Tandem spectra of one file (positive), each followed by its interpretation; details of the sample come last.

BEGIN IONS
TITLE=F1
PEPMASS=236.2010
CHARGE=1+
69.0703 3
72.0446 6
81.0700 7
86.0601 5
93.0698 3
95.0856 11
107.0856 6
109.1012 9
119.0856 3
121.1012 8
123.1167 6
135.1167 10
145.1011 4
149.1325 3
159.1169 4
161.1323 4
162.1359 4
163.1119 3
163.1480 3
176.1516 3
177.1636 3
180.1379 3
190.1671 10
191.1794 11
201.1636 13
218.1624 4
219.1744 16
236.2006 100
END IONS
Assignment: Ion C15H26NO+, likely [M+H]+ of C15H25NO; structure open. Observed at 5.9 min.

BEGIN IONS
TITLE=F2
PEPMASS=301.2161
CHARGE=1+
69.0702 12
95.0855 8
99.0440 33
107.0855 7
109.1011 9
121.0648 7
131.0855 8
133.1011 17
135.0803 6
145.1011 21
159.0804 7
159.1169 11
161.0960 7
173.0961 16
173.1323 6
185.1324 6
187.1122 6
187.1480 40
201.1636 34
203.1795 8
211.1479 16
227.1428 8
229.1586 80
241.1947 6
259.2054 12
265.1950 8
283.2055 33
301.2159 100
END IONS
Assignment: Composition C20H29O2+; not identified further. Observed at 6.1 min.

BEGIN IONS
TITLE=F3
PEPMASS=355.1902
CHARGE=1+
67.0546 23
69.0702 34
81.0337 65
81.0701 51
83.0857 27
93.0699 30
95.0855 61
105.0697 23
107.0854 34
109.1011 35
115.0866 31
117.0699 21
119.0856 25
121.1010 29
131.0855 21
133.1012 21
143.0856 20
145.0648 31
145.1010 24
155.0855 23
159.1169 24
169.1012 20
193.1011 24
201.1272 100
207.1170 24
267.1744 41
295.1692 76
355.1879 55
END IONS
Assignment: No annotation. Observed at 6.1 min.

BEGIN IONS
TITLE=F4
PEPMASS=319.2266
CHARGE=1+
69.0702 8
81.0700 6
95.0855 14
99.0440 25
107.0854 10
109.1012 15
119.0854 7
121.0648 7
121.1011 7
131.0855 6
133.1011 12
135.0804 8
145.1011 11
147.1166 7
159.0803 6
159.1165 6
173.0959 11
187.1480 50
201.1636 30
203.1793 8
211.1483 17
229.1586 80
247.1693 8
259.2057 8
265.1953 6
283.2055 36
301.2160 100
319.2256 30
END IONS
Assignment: Composition C20H31O3+; not identified further. Observed at 6.1 min.

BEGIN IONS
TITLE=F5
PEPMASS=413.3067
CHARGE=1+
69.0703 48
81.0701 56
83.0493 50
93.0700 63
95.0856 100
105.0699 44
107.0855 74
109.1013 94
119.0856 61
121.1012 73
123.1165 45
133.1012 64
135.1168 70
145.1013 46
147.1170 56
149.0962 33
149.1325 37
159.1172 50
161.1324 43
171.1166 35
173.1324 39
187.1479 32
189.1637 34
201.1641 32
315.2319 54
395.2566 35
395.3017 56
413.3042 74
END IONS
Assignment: Composition C27H41O3+; not identified further. Observed at 5.9 min.

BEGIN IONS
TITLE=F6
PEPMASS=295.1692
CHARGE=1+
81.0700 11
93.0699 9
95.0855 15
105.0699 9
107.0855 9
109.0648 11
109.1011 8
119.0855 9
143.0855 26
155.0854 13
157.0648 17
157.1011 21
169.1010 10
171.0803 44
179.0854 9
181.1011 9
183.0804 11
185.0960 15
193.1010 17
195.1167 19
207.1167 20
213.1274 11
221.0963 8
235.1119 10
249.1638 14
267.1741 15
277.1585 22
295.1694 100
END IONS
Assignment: Composition C20H23O2+; not identified further. Observed at 6.0 min.

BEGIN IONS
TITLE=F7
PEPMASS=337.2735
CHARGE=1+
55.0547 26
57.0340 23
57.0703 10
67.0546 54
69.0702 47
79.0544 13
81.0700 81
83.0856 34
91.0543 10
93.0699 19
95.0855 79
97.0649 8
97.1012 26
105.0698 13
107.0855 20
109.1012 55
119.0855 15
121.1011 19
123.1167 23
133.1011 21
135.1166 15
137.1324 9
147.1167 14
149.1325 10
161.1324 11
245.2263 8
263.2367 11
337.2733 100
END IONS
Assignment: Composition C21H37O3+; not identified further. Observed at 6.3 min.

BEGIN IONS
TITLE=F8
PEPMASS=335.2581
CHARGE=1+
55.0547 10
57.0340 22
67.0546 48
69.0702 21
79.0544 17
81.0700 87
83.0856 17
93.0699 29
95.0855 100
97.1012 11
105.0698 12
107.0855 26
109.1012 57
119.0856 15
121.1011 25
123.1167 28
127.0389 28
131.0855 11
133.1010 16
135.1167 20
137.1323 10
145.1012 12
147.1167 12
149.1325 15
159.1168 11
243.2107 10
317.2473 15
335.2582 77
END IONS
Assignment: Composition C21H35O3+; not identified further. Observed at 5.9 min.

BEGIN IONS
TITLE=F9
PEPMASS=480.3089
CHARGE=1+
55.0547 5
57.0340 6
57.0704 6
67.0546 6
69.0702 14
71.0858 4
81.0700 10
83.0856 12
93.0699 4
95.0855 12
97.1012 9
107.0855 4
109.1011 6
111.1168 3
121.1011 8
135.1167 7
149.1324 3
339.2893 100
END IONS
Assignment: Lipid: LPE 18:1 (C23H46NO7P, [M+H]+). Observed at 6.3 min.

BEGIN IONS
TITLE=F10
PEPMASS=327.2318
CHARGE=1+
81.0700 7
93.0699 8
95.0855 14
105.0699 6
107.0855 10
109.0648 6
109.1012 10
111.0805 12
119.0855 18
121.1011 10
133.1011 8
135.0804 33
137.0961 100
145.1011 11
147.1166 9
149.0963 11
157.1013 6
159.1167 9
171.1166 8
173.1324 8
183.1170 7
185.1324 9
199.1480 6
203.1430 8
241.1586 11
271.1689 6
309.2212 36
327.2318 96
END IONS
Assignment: Composition C22H31O2+; not identified further. Observed at 6.1 min.

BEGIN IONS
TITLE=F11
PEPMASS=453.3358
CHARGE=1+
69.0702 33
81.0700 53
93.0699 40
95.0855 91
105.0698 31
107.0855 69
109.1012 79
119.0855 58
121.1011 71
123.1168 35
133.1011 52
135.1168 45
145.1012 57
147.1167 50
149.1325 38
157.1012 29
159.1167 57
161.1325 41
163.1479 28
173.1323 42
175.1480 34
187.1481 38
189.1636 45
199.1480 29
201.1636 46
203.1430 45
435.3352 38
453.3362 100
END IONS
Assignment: Composition C30H45O3+; not identified further. Likely class: Prenol lipids. Observed at 6.2 min.

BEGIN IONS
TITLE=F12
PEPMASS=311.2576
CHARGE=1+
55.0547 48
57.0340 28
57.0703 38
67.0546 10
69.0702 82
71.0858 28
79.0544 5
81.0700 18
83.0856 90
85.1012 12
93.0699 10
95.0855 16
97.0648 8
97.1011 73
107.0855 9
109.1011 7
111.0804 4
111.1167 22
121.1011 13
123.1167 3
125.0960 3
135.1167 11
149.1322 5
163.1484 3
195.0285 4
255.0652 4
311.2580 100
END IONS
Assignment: Composition C19H35O3+; not identified further. Likely class: Glycerolipids. Observed at 6.0 min.

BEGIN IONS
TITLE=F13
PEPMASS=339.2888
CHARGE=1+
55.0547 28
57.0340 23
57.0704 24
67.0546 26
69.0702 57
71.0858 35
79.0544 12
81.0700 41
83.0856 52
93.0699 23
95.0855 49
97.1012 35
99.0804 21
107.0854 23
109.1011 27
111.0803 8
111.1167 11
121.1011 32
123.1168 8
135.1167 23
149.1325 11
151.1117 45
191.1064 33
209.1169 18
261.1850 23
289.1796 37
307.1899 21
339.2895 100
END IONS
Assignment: Composition C21H39O3+; not identified further. Observed at 6.0 min.

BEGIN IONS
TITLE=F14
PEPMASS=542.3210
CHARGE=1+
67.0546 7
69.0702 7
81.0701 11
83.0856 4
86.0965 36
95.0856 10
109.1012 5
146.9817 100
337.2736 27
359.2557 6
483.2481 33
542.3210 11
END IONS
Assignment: Ion C26H50NNaO7P+, likely [M+Na]+ of C26H50NO7P; structure open. Likely class: Glycerophospholipids. Observed at 6.0 min.

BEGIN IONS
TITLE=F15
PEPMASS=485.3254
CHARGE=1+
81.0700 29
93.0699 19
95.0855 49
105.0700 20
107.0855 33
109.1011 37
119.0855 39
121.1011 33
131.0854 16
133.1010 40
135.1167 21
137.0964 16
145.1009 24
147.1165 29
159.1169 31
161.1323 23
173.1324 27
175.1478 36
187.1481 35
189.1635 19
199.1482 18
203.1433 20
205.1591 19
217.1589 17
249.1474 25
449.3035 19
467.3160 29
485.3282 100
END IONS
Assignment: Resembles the [M+H-H2O]+ spectrum of enoxolone (CC1(C(=O)O)CCC2(C)CCC3(C)C(=CC(=O)C4C5(C)CCC(O)C(C)(C)C5CCC43C)C2C1, m/z 453.3363); the precursor differs by +O2. Ion formula C30H45O5+. Probably two more oxygens; the site is not known. Treat the relationship as a lead only. Observed at 6.1 min.

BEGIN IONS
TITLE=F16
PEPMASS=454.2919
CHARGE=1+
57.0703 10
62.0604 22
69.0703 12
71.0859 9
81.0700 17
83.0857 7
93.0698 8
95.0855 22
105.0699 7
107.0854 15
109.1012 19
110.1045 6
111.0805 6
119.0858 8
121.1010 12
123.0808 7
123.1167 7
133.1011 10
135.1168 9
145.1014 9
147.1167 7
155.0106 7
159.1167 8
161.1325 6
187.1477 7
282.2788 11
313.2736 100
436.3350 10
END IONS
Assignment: [M+H]+ of LPE 16:0, C21H44NO7P (rule-based lipid annotation). Observed at 6.2 min.

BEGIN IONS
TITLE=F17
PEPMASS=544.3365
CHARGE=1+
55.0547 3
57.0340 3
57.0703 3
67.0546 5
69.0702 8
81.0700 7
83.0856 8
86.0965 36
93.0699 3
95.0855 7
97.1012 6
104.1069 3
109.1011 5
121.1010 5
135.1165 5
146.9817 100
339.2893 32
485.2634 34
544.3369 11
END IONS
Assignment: Lipid LPC 18:1 (C26H52NO7P, [M+Na]+); chains and positions are not fixed. Observed at 6.3 min.

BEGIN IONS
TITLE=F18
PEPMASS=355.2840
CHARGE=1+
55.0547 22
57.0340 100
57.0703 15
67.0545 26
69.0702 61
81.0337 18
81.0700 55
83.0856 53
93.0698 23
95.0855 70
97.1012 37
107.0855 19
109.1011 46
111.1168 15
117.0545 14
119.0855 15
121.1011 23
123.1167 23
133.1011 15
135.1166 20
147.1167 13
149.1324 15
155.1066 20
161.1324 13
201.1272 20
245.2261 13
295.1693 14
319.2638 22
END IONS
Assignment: Ion C21H39O4+, likely [M+H]+ of C21H38O4; structure open. Observed at 6.3 min.

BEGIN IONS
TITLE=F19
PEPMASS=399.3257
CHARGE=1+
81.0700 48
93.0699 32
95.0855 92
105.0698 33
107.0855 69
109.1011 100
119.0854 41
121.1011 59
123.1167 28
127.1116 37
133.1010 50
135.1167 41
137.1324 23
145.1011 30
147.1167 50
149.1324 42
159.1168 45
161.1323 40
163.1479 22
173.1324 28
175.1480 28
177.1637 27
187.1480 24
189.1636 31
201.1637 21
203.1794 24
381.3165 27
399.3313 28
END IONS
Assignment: Composition C27H43O2+; not identified further. Observed at 6.1 min.

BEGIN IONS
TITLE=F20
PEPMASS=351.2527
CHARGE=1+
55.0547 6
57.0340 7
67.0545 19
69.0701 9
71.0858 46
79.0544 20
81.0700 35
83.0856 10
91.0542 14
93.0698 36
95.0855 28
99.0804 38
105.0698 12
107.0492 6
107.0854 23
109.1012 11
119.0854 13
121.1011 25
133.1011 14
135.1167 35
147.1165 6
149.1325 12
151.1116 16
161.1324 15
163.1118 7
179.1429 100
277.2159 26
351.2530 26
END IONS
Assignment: Composition C21H35O4+; not identified further. Observed at 6.0 min.

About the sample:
Source given for the study: environmental samples
Mass spectrometer: Q Exactive
Preparation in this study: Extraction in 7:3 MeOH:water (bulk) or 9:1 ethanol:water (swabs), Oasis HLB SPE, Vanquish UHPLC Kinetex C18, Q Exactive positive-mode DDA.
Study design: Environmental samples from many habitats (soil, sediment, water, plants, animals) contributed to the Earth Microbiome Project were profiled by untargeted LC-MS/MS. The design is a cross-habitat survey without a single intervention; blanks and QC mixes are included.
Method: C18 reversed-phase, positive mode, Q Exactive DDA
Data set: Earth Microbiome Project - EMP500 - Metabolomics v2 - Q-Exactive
